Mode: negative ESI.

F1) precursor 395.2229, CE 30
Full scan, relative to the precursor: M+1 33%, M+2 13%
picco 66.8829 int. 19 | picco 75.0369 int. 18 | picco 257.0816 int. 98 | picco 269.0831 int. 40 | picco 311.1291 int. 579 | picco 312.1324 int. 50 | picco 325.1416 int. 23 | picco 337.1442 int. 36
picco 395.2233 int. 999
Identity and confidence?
Composition C25H31O4-; not identified further. Retention 446 s.
Fragment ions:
257.0816 = C15H13O4- loss of C10H18
269.0831 = C16H13O4- loss of C9H18
311.1291 = C19H19O4- loss of C6H12
337.1442 = C21H21O4- loss of C4H10
395.2233 = precursor
Chance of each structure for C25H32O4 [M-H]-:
CC(C)=CCCC(C)=CCc1cc(C2=COC3CC(O)CCC3C2=O)ccc1O 13%
other 87%

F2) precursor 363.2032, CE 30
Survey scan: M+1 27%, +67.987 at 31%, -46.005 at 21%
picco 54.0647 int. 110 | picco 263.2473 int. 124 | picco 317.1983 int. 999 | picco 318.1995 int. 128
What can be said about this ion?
Composition C17H31O8-; not identified further. Retention 435 s.
Fragment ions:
317.1983 = C16H29O6- loss of CH2O2

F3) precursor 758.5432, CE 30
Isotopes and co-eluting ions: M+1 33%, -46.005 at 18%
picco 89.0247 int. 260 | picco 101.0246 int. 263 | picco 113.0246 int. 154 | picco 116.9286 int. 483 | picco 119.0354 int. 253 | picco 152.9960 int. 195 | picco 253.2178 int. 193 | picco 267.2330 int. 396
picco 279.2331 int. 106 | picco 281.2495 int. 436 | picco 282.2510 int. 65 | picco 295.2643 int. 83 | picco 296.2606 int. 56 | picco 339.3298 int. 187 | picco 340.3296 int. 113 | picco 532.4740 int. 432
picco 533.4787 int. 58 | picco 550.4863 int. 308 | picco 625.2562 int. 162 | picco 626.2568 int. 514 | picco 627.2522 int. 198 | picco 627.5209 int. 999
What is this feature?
Composition C41H76NO11-; not identified further. Class: Sphingolipids. Retention 445 s.
Fragment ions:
89.0247 = C3H5O3-
101.0246 = C4H5O3-
113.0246 = C5H5O3-
119.0354 = C4H7O4-
253.2178 = C16H29O2-
267.2330 = C17H31O2-
279.2331 = C18H31O2-
281.2495 = C18H33O2-
295.2643 = C19H35O2-
296.2606 = C18H34NO2-
532.4740 = C34H62NO3-
550.4863 = C34H64NO4-
627.5209 = C37H71O7- loss of C4H5NO4

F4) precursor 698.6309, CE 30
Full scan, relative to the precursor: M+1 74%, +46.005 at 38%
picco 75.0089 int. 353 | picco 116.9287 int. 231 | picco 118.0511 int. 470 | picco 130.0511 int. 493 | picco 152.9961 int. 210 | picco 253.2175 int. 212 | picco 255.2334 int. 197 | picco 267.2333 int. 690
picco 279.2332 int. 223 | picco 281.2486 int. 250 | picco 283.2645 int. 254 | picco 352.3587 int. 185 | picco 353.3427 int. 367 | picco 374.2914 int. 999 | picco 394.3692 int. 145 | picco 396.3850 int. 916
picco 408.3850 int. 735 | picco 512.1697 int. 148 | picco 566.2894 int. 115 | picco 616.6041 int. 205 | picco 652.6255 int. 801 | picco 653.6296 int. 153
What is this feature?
Composition C42H84NO6-; not identified further. Class: Sphingolipids. Retention 450 s.
Fragment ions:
75.0089 = C2H3O3-
118.0511 = C4H8NO3-
130.0511 = C5H8NO3-
253.2175 = C16H29O2-
255.2334 = C16H31O2-
267.2333 = C17H31O2-
279.2332 = C18H31O2-
281.2486 = C18H33O2-
283.2645 = C18H35O2-
352.3587 = C23H46NO-
353.3427 = C23H45O2-
374.2914 = C20H40NO5-
394.3692 = C25H48NO2-
396.3850 = C25H50NO2-
408.3850 = C26H50NO2-
616.6041 = C41H78NO2- loss of CH6O4
652.6255 = C41H82NO4- loss of CH2O2

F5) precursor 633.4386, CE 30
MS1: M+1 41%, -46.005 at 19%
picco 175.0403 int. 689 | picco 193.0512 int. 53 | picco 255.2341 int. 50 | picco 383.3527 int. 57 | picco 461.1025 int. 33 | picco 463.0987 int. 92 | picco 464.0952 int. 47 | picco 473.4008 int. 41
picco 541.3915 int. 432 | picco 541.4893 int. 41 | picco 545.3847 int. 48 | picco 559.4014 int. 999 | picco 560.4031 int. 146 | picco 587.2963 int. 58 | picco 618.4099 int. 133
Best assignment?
Composition C37H61O8-; not identified further. Class: Cinnamic acids and derivatives. Retention 441 s.
Fragment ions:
175.0403 = C10H7O3-
193.0512 = C10H9O4-
255.2341 = C16H31O2-
383.3527 = C24H47O3-
473.4008 = C31H53O3- loss of C6H8O5
541.3915 = C34H53O5- loss of C3H8O3
545.3847 = C33H53O6- loss of C4H8O2
559.4014 = C34H55O6- loss of C3H6O2

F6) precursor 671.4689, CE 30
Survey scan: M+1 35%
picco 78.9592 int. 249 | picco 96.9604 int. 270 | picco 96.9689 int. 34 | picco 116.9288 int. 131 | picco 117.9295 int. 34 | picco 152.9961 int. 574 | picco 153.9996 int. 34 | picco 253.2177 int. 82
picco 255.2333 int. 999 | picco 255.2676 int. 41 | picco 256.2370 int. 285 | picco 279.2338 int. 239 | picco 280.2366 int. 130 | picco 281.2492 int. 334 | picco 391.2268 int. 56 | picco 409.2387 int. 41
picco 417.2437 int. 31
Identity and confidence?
Lipid: PA 34:2 (C37H69O8P, [M-H]-). Retention 447 s.
Fragment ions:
78.9592 = O3P-
152.9961 = C3H6O5P-
253.2177 = C16H29O2-
255.2333 = C16H31O2-
279.2338 = C18H31O2-
281.2492 = C18H33O2-
391.2268 = C19H36O6P-
409.2387 = C19H38O7P-

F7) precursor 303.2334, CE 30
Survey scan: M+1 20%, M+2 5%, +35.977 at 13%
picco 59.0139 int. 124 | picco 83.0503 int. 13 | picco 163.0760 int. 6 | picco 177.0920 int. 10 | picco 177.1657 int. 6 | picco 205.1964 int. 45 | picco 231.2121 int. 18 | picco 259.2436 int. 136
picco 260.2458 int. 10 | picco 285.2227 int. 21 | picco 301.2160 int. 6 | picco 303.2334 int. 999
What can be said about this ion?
Lipid FA 20:4 (C20H32O2, [M-H]-), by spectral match. Double-bond position and branching are not determined. Class: fatty acid. Retention 448 s.
Fragment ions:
59.0139 = C2H3O2-
83.0503 = C5H7O-
163.0760 = C10H11O2- loss of C10H20
177.0920 = C11H13O2- loss of C9H18
177.1657 = C13H21- loss of C7H10O2
205.1964 = C15H25- loss of C5H6O2
231.2121 = C17H27- loss of C3H4O2
259.2436 = C19H31- loss of CO2
285.2227 = C20H29O- loss of H2O
303.2334 = precursor

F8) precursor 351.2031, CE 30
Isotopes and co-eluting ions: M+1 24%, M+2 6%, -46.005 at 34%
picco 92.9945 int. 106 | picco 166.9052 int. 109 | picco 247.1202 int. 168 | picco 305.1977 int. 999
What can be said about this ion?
Composition C16H31O8-; not identified further. Retention 436 s.
Fragment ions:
247.1202 = C11H19O6- loss of C5H12O2
305.1977 = C15H29O6- loss of CH2O2

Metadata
Acquired on: Thermo Orbitrap Exploris 120
Strain: isolate D73
Group: psychrophile
Material: sterilized milk culture
Treatment: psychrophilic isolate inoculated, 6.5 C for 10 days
Method: negative ion mode
Run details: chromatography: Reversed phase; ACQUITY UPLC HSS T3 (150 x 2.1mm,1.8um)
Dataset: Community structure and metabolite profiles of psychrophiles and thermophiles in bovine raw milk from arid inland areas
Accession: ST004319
